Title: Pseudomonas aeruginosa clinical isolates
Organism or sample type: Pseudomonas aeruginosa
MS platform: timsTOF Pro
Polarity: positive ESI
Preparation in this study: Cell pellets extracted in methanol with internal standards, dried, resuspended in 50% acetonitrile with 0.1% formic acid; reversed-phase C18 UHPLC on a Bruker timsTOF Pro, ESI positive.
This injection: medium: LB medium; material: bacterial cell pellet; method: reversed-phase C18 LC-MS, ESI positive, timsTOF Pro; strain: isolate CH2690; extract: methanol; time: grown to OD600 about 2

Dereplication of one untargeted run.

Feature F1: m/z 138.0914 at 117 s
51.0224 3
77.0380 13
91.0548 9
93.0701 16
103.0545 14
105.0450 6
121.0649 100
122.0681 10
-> Assigned ions: 121.0649 C8H9O+, 103.0545 C8H7+, 93.0701 C7H9+, 91.0548 C7H7+, 77.0380 C6H5+, 51.0224 C4H3+. Tyramine, C8H11NO, [M+H]+, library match (level 2). SMILES c1cc(CCN)ccc1O Ambiguous: Phenylethanolamine (NCC(O)c1ccccc1) fits too.

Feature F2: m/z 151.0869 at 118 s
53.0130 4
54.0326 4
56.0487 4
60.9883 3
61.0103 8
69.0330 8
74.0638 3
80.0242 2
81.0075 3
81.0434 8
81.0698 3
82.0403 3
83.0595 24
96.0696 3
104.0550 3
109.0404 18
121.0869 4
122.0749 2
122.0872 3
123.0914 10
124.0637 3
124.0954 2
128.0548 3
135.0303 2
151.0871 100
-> Assigned ions: 109.0404 C5H5N2O+, 83.0595 C4H7N2+. Ion formula C8H11N2O+; adduct and structure open.

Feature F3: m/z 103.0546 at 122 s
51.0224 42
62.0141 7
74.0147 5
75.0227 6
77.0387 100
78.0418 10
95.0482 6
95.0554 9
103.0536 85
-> Main product ions: 77.0387 C6H5+, 51.0224 C4H3+. Ion formula C8H7+; adduct and structure open. Possibly formed in the source.
